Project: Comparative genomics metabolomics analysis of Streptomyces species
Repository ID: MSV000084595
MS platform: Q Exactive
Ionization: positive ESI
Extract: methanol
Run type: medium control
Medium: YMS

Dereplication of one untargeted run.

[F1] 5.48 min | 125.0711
strong (>30%): 125.071 [C6H9N2O+ precursor]
medium (5-30%): 96.069 83.061 [C4H7N2+ (loss of C2H2O)] 82.066 [C5H8N+ (loss of HNCO)] 95.061 [C5H7N2+ (loss of CH2O)]
weak (<5%): 80.050 [C5H6N+ (loss of CH3NO)] 97.029 107.061 [C6H7N2+ (loss of H2O)] 84.045 [C4H6NO+ (loss of C2H3N)] 79.055 97.076 [C5H9N2+ (loss of CO)] 79.018 [C5H3O+ (loss of CH6N2)] 97.065 108.045 [C6H6NO+ (loss of NH3)]
Ion formula C6H9N2O+; adduct and structure open.

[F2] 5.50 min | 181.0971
strong (>30%): 181.097 [C9H13N2O2+ precursor]
medium (5-30%): 125.071 [C6H9N2O+ (loss of C3H4O)] 95.013 [C5H3O2+ (loss of C4H10N2)] 139.086 [C7H11N2O+ (loss of C2H2O)] 163.123 97.076 [C5H9N2+ (loss of C4H4O2)] 70.066 [C4H8N+] 153.102 [C8H13N2O+ (loss of CO)]
weak (<5%): 122.060 [C7H8NO+ (loss of C2H5NO)] 98.060 [C5H8NO+ (loss of C4H5NO)] 121.076 [C7H9N2+ (loss of C2H4O2)] 139.098 163.086 [C9H11N2O+ (loss of H2O)] 122.068
Ion formula C9H13N2O2+; adduct and structure open.

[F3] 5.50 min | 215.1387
strong (>30%): 86.097 [C5H12N+] 198.113 [C10H16NO3+ (loss of NH3)] 173.092 [C7H13N2O3+ (loss of C3H6)]
medium (5-30%): 70.066 [C4H8N+] 84.045 [C4H6NO+] 155.081 [C7H11N2O2+ (loss of C3H8O)] 215.139 [C10H19N2O3+ precursor] 111.056 [C5H7N2O+] 116.071 [C5H10NO2+ (loss of C5H9NO)] 197.091 169.134 [C9H17N2O+ (loss of CH2O2)] 98.060 [C5H8NO+] 173.071 130.050 [C5H8NO3+ (loss of C5H11N)]
Likely formula C10H18N2O3 ([M+H]+, ion C10H19N2O3+). Likely class: Carboxylic acids and derivatives.

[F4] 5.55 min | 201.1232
strong (>30%): 116.071 [C5H10NO2+ (loss of C4H7NO)] 88.040 [C3H6NO2+] 161.071
medium (5-30%): 114.055 [C5H8NO2+ (loss of C4H9NO)] 82.066 [C5H8N+] 70.066 [C4H8N+] 74.061 [C3H8NO+] 147.117 105.070 [C8H9+ (loss of CH8N2O3)] 144.081 86.097 [C5H12N+] 119.086 159.092 95.086 [C7H11+]
Ion formula C9H17N2O3+; adduct and structure open.

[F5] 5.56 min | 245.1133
strong (>30%): 181.097 [C9H13N2O2+ (loss of CH2O2 + H2O)] 70.066 [C4H8N+]
medium (5-30%): 112.076 [C6H10NO+] 125.071 [C6H9N2O+] 116.071 [C5H10NO2+] 114.055 [C5H8NO2+]
weak (<5%): 203.102 153.102 88.040 82.066 74.061 86.061 203.081 96.045
Likely formula C10H16N2O5 ([M+H]+, ion C10H17N2O5+). Likely class: Carboxylic acids and derivatives.
Structure candidates for C10H16N2O5 [M+H]+, most likely first: 0.09 CC(=O)N1CCCC1C(=O)NC(CO)C(=O)O (in silico) | 0.03 Prolylglutamic acid, O=C(O)CCC(NC(=O)C1CCCN1)C(=O)O | 0.88 none of these

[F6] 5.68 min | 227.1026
strong (>30%): 70.066 [C4H8N+] 125.071 [C6H9N2O+] 112.076 [C6H10NO+] 167.081 [C8H11N2O2+ (loss of C2H4O2)] 82.066 [C5H8N+] 227.102 [C10H15N2O4+ precursor]
medium (5-30%): 114.055 [C5H8NO2+] 185.092 [C8H13N2O3+ (loss of C2H2O)] 108.045 [C6H6NO+] 150.055 [C8H8NO2+ (loss of C2H7NO2)] 209.092 [C10H13N2O3+ (loss of H2O)] 86.097 [C5H12N+] 80.050 [C5H6N+] 98.060 [C5H8NO+]
Ion formula C10H15N2O4+; adduct and structure open.

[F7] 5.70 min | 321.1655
strong (>30%): 138.055 [C7H8NO2+] 276.108 [C11H18NO7+ (loss of C2H7N)]
medium (5-30%): 186.076 [C8H12NO4+] 168.065 [C8H10NO3+] 144.066 [C6H10NO3+] 126.055 [C6H8NO2+] 98.061 [C5H8NO+] 96.045 [C5H6NO+]
weak (<5%): 84.045 137.023 127.039 109.029 81.034 303.135
Ion formula C13H25N2O7+; adduct and structure open. Likely class: Organooxygen compounds.

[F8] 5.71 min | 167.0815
strong (>30%): 70.066 [C4H8N+ (loss of C4H3NO2)] 151.087 98.060 [C5H8NO+ (loss of C3H3NO)]
medium (5-30%): 121.076 [C7H9N2+ (loss of CH2O2)] 133.076 141.102 72.045 [C3H6NO+ (loss of C5H5NO)] 127.059 96.081 [C6H10N+ (loss of C2HNO2)]
weak (<5%): 127.087 123.092 [C7H11N2+ (loss of CO2)] 126.055 95.061 152.071
Ion formula C8H11N2O2+; adduct and structure open.

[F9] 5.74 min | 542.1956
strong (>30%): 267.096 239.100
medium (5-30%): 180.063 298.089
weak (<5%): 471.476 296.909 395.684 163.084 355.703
Not annotated.

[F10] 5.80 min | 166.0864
strong (>30%): 120.081 [C8H10N+ (loss of CH2O2)]
medium (5-30%): 166.086 [C9H12NO2+ precursor] 107.061 148.076 103.055 [C8H7+ (loss of CH5NO2)]
weak (<5%): 110.060 121.065 124.039 153.040 138.055 134.060 131.049 [C9H7O+ (loss of H2O + NH3)] 149.046 107.050 [C7H7O+ (loss of C2H5NO)]
[M+H]+ of C9H11NO2. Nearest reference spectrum Phenylalanine, NC(Cc1ccccc1)C(=O)O; the fit is partial, so an isomer is as likely. Compound class: Carboxylic acids and derivatives.

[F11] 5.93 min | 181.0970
strong (>30%): 141.066 [C6H9N2O2+ (loss of C3H4)] 125.071 [C6H9N2O+ (loss of C3H4O)] 84.045 [C4H6NO+ (loss of C5H7NO)] 83.061 [C4H7N2+ (loss of C5H6O2)] 99.056 [C4H7N2O+ (loss of C5H6O)]
medium (5-30%): 124.039 [C6H6NO2+ (loss of C3H7N)] 123.055 [C6H7N2O+ (loss of C3H6O)] 137.070 [C7H9N2O+ (loss of C2H4O)] 100.040 [C4H6NO2+ (loss of C5H7N)] 82.029 [C4H4NO+ (loss of C5H9NO)] 165.065 95.061 [C5H7N2+ (loss of C4H6O2)] 165.102 97.076 [C5H9N2+ (loss of C4H4O2)]
Ion formula C9H13N2O2+; adduct and structure open.

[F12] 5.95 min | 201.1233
strong (>30%): 116.071 [C5H10NO2+ (loss of C4H7NO)] 88.040 [C3H6NO2+] 82.066 [C5H8N+]
medium (5-30%): 74.061 [C3H8NO+] 114.055 [C5H8NO2+ (loss of C4H9NO)] 70.066 [C4H8N+] 121.065 [C8H9O+ (loss of CH8N2O2)] 124.083 83.061 [C4H7N2+] 86.097 [C5H12N+] 147.117 123.079 119.086 144.081
Ion formula C9H17N2O3+; adduct and structure open.

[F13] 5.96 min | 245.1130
strong (>30%): 70.066 [C4H8N+] 112.076 [C6H10NO+]
medium (5-30%): 181.097 [C9H13N2O2+ (loss of CH2O2 + H2O)] 116.071 [C5H10NO2+] 114.055 [C5H8NO2+] 203.102 [C8H15N2O4+ (loss of C2H2O)] 88.040 [C3H6NO2+]
weak (<5%): 125.071 [C6H9N2O+] 203.081 82.066 96.045 86.061 74.061 156.065
Likely formula C10H16N2O5 ([M+H]+, ion C10H17N2O5+). Likely class: Carboxylic acids and derivatives.
Structure candidates for C10H16N2O5 [M+H]+, most likely first: 0.09 CC(=O)N1CCCC1C(=O)NC(CO)C(=O)O (in silico) | 0.03 Prolylglutamic acid, O=C(O)CCC(NC(=O)C1CCCN1)C(=O)O | 0.88 none of these

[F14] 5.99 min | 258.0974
strong (>30%): 138.055 [C7H8NO2+]
medium (5-30%): 96.045 [C5H6NO+] 216.087 [C9H14NO5+ (loss of C2H2O)] 114.055 [C5H8NO2+] 168.065 [C8H10NO3+ (loss of C3H6O3)] 126.055 [C6H8NO2+] 187.059 [C8H11O5+ (loss of C3H5NO)] 98.060 [C5H8NO+]
weak (<5%): 180.066 [C9H10NO3+ (loss of C2H6O3)] 150.055 108.045 72.045 70.066 110.060
Ion formula C11H16NO6+; adduct and structure open.
Structure candidates for C11H17NO7 [M+H-H2O]+, most likely first: 0.25 C=CC(=O)N(C(C)=O)C1C(O)OC(CO)C(O)C1O | 0.03 CC(O)=NC1C2OCC(O2)C(O)C1OC(C)C(=O)O | 0.72 none of these

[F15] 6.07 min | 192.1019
strong (>30%): 192.101 [C11H14NO2+ precursor] 150.055 [C8H8NO2+ (loss of C3H6)]
medium (5-30%): 122.060 [C7H8NO+ (loss of C4H6O)] 108.045 [C6H6NO+ (loss of C5H8O)] 162.066 94.066 [C6H8N+ (loss of C5H6O2)]
weak (<5%): 146.097 [C10H12N+ (loss of CH2O2)] 174.090 174.067 175.099 175.071 81.035 146.060 [C9H8NO+ (loss of C2H6O)] 147.081 [C10H11O+ (loss of CH3NO)]
Ion formula C11H14NO2+; adduct and structure open.

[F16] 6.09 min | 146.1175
strong (>30%): 86.097 [C5H12N+ (loss of C2H4O2)] 104.107 [C5H14NO+ (loss of C2H2O)] 128.107 [C7H14NO+ (loss of H2O)]
medium (5-30%): 71.050 [C4H7O+ (loss of C3H9NO)] 118.065 87.081 [C5H11O+ (loss of C2H5NO)] 146.118 [C7H16NO2+ precursor] 72.045 [C3H6NO+ (loss of C4H10O)] 100.076 [C5H10NO+ (loss of C2H6O)] 70.066 [C4H8N+ (loss of C3H8O2)] 128.071
weak (<5%): 82.066 [C5H8N+ (loss of C2H8O2)] 91.055 118.968
Ion formula C7H16NO2+; adduct and structure open.

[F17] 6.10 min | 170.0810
strong (>30%): 152.071 [C8H10NO2+ (loss of H2O)] 128.071 [C6H10NO2+ (loss of C2H2O)] 170.081 [C8H12NO3+ precursor] 124.076 [C7H10NO+ (loss of CH2O2)] 110.060 [C6H8NO+ (loss of C2H4O2)] 70.066 [C4H8N+] 71.050 [C4H7O+ (loss of C4H5NO2)] 72.045 [C3H6NO+ (loss of C5H6O2)]
medium (5-30%): 96.081 [C6H10N+ (loss of C2H2O3)] 71.069 152.089 82.066 [C5H8N+ (loss of C3H4O3)] 142.086 [C7H12NO2+ (loss of CO)] 98.060 [C5H8NO+ (loss of C3H4O2)]
Ion formula C8H12NO3+; adduct and structure open.

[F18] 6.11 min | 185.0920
strong (>30%): 126.055 [C6H8NO2+ (loss of C2H5NO)] 143.082 [C6H11N2O2+ (loss of C2H2O)] 96.045 [C5H6NO+ (loss of C3H7NO2)]
medium (5-30%): 108.045 [C6H6NO+ (loss of C2H7NO2)] 167.082 [C8H11N2O2+ (loss of H2O)] 113.071 [C5H9N2O+ (loss of C3H4O2)] 185.092 [C8H13N2O3+ precursor]
weak (<5%): 125.071 [C6H9N2O+ (loss of C2H4O2)] 98.060 83.050 70.066 155.082 86.097 80.050
Ion formula C8H13N2O3+; adduct and structure open.

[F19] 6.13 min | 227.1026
strong (>30%): 125.071 [C6H9N2O+] 70.066 [C4H8N+] 167.082 [C8H11N2O2+ (loss of C2H4O2)] 108.045 [C6H6NO+] 227.103 [C10H15N2O4+ precursor]
medium (5-30%): 112.076 [C6H10NO+] 150.055 [C8H8NO2+ (loss of C2H7NO2)] 82.066 [C5H8N+] 114.055 [C5H8NO2+] 139.087 [C7H11N2O+ (loss of C3H4O3)] 80.050 [C5H6N+] 209.092 [C10H13N2O3+ (loss of H2O)] 97.077 [C5H9N2+] 86.097 [C5H12N+]
Ion formula C10H15N2O4+; adduct and structure open.

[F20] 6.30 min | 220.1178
strong (>30%): 90.055 [C3H8NO2+] 220.118 [C9H18NO5+ precursor] 202.108 [C9H16NO4+ (loss of H2O)]
medium (5-30%): 184.097 [C9H14NO3+ (loss of 2 H2O)] 124.076 [C7H10NO+ (loss of C2H8O4)] 116.034 [C4H6NO3+] 85.065 [C5H9O+] 98.024 [C4H4NO2+] 103.076 [C5H11O2+] 142.086 [C7H12NO2+ (loss of C2H6O3)] 72.045 [C3H6NO+] 136.062 95.050 [C6H7O+] 160.087
pantothenic acid, C9H17NO5, [M+H]+, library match (level 2). SMILES C(O)C(C)(C)C(O)C(=O)NCCC(=O)O. Class: Organic oxygen compounds / Organooxygen compounds.

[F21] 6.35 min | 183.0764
strong (>30%): 141.066 [C6H9N2O2+ (loss of C2H2O)] 99.056 [C4H7N2O+ (loss of C4H4O2)] 82.029 [C4H4NO+]
medium (5-30%): 124.039 [C6H6NO2+ (loss of C2H5NO)] 123.055 [C6H7N2O+ (loss of C2H4O2)] 98.061 [C5H8NO+ (loss of C3H3NO2)] 100.040 [C4H6NO2+ (loss of C4H5NO)] 96.045 [C5H6NO+ (loss of C3H5NO2)] 72.045 [C3H6NO+]
weak (<5%): 183.077 [C8H11N2O3+ precursor] 114.055 [C5H8NO2+ (loss of C3H3NO)] 84.081 165.064 113.964
Ion formula C8H11N2O3+; adduct and structure open.

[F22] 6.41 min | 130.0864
strong (>30%): 85.065 [C5H9O+ (loss of CH3NO)] 130.086 [C6H12NO2+ precursor] 84.081 [C5H10N+ (loss of CH2O2)] 112.076 [C6H10NO+ (loss of H2O)] 84.045 [C4H6NO+ (loss of C2H6O)]
medium (5-30%): 112.040 70.066 [C4H8N+ (loss of C2H4O2)] 71.050 [C4H7O+ (loss of C2H5NO)] 97.008
weak (<5%): 100.076 98.013 102.092 121.029 88.076
Likely formula C6H11NO2 ([M+H]+, ion C6H12NO2+).

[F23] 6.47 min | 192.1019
strong (>30%): 192.102 [C11H14NO2+ precursor] 150.055 [C8H8NO2+ (loss of C3H6)]
medium (5-30%): 162.066 174.066
weak (<5%): 123.044 [C7H7O2+ (loss of C4H7N)] 122.060 [C7H8NO+ (loss of C4H6O)] 94.066 [C6H8N+ (loss of C5H6O2)] 175.099 [C11H13NO+•] 81.034 [C5H5O+] 120.056 174.090 147.080 [C10H11O+ (loss of CH3NO)] 95.050 [C6H7O+ (loss of C5H7NO)] 136.051
Ion formula C11H14NO2+; adduct and structure open.

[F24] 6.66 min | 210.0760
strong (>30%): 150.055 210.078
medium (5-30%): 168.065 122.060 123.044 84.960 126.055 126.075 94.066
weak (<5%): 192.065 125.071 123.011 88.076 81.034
Unassigned.

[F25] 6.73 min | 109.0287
strong (>30%): 81.034 [C5H5O+ (loss of CO)] 109.029 [C6H5O2+ precursor]
medium (5-30%): 81.053
weak (<5%): 80.050 81.070 79.055
Ion formula C6H5O2+; adduct and structure open.
Structure candidates, most likely first: 0.30 1,2-Benzoquinone, O=C1C=CC=CC1=O as [M+H]+ | 0.20 1,4-benzoquinone, O=C1C=CC(=O)C=C1 as [M+H]+ | 0.05 5-Hydroxymethyl-2-furancarboxaldehyde, O=Cc1ccc(CO)o1 as [M+H-H2O]+ | 0.04 Hydroxyquinol, Oc1ccc(O)c(O)c1 as [M+H-H2O]+ | 0.41 none of these

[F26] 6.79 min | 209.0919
strong (>30%): 125.071 [C6H9N2O+ (loss of C4H4O2)] 167.081 [C8H11N2O2+ (loss of C2H2O)] 108.045 [C6H6NO+]
medium (5-30%): 150.055 [C8H8NO2+ (loss of C2H5NO)] 80.050 [C5H6N+] 107.061 [C6H7N2+] 97.076 [C5H9N2+] 149.071 [C8H9N2O+ (loss of C2H4O2)] 139.087 [C7H11N2O+ (loss of C3H2O2)] 209.092 [C10H13N2O3+ precursor] 203.938
weak (<5%): 70.066 [C4H8N+] 122.060 [C7H8NO+ (loss of C3H5NO2)] 126.055 [C6H8NO2+ (loss of C4H5NO)]
Likely formula C10H12N2O3 ([M+H]+, ion C10H13N2O3+).

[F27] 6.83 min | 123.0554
strong (>30%): 123.055 [C6H7N2O+ precursor] 96.045 [C5H6NO+ (loss of HCN)]
medium (5-30%): 95.050 80.050 [C5H6N+ (loss of HNCO)]
weak (<5%): 81.070 79.055 95.086 78.034 106.029 105.045 106.037 105.034 81.034 71.013
Likely formula C6H6N2O ([M+H]+, ion C6H7N2O+). Likely class: Pyridines and derivatives.
Structure candidates for C6H6N2O [M+H]+, most likely first: 0.25 Nicotinamide, NC(=O)c1cccnc1 | 0.11 Picolinamide, NC(=O)c1ccccn1 | 0.64 none of these

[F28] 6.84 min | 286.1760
strong (>30%): 70.066 [C4H8N+] 127.087 [C6H11N2O+] 155.081 [C7H11N2O2+]
medium (5-30%): 229.155 [C11H21N2O3+ (loss of C2H3NO)] 286.177 [C13H24N3O4+ precursor] 86.097 [C5H12N+] 173.092 [C7H13N2O3+]
weak (<5%): 227.092 240.171 269.151 227.972 116.071 160.076 121.065
Likely formula C13H23N3O4 ([M+H]+, ion C13H24N3O4+).
Structure candidates for C13H23N3O4 [M+H]+, most likely first: 0.15 Gly-Pro-Ile, CCC(C)C(NC(=O)C1CCCN1C(=O)CN)C(=O)O | 0.10 Gly-Pro-Leu, CC(C)CC(NC(=O)C1CCCN1C(=O)CN)C(=O)O | 0.75 none of these

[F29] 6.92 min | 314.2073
strong (>30%): 314.206 [C15H28N3O4+ precursor] 110.072 [C5H8N3+] 237.123 [C12H17N2O3+ (loss of C3H11NO)] 268.202 [C14H26N3O2+ (loss of CH2O2)]
medium (5-30%): 296.160 156.077 [C6H10N3O2+] 95.061 [C5H7N2+] 125.071 [C6H9N2O+] 209.128 [C11H17N2O2+] 136.062 225.123 [C11H17N2O3+ (loss of C4H11NO)] 83.061 [C4H7N2+] 112.087 [C5H10N3+]
weak (<5%): 208.120
Ion formula C15H28N3O4+; adduct and structure open.

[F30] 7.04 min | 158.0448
strong (>30%): 112.040 [C5H6NO2+ (loss of CH2O2)] 116.034 [C4H6NO3+ (loss of C2H2O)] 158.045 [C6H8NO4+ precursor] 130.065 84.045 [C4H6NO+ (loss of C2H2O3)]
medium (5-30%): 98.060 70.029 [C3H4NO+ (loss of C3H4O3)] 116.071 140.071 125.003 96.045 [C5H6NO+ (loss of CH2O3)] 97.008 88.040 [C3H6NO2+ (loss of C3H2O2)]
weak (<5%): 106.992
Ion formula C6H8NO4+; adduct and structure open.
Structure candidates, most likely first: 0.08 3-hydroxy-2-(2-oxopropanoylamino)propanoic acid, CC(=O)C(=O)NC(CO)C(=O)O as [M+H-H2O]+ | 0.08 2-(ethynylamino)butanedioic acid, C#CNC(CC(=O)O)C(=O)O as [M+H]+ | 0.04 Clavam-2-carboxylate, O=C(O)C1CN2C(=O)CC2O1 as [M+H]+ | 0.80 none of these

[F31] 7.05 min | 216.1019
strong (>30%): 158.060 [C10H8NO+ (loss of C3H6O)]
medium (5-30%): 216.101 [C13H14NO2+ precursor] 130.065 [C9H8N+ (loss of C4H6O2)] 198.093
weak (<5%): 128.090 81.034 159.068 144.081 170.136 127.087 117.074 116.072 70.066 198.112
Likely formula C13H13NO2 ([M+H]+, ion C13H14NO2+).

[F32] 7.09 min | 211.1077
strong (>30%): 141.102 [C7H13N2O+ (loss of C3H2O2)] 113.108 [C6H13N2+ (loss of C4H2O3)] 169.097 [C8H13N2O2+ (loss of C2H2O)] 70.066 [C4H8N+] 86.097 [C5H12N+] 85.040 [C3H5N2O+] 211.108 [C10H15N2O3+ precursor] 113.035 [C4H5N2O2+ (loss of C6H10O)]
medium (5-30%): 98.060 [C5H8NO+] 165.102 [C9H13N2O+ (loss of CH2O2)] 151.058 183.149 138.128 114.092 [C6H12NO+ (loss of C4H3NO2)]
Ion formula C10H15N2O3+; adduct and structure open. Likely class: Carboxylic acids and derivatives.

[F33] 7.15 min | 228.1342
strong (>30%): 211.108 [C10H15N2O3+ (loss of NH3)] 141.102 [C7H13N2O+ (loss of C3H5NO2)] 169.097 [C8H13N2O2+ (loss of C2H5NO)]
medium (5-30%): 168.065 [C8H10NO3+ (loss of C2H8N2)] 113.108 [C6H13N2+] 85.040 [C3H5N2O+] 113.035 [C4H5N2O2+] 126.055 [C6H8NO2+] 150.055 [C8H8NO2+ (loss of C2H10N2O)] 140.071 [C7H10NO2+ (loss of C3H8N2O)] 122.060 [C7H8NO+] 186.076
weak (<5%): 210.076 86.097
Likely formula C10H17N3O3 ([M+H]+, ion C10H18N3O3+). Likely class: Carboxylic acids and derivatives.
Structure candidates for C10H17N3O3 [M+H]+, most likely first: 0.39 Cordycedipeptide A, CCC(C)C1NC(=O)C(CC(N)=O)NC1=O | 0.20 CC(C)CC1NC(=O)C(CC(N)=O)NC1=O | 0.41 none of these
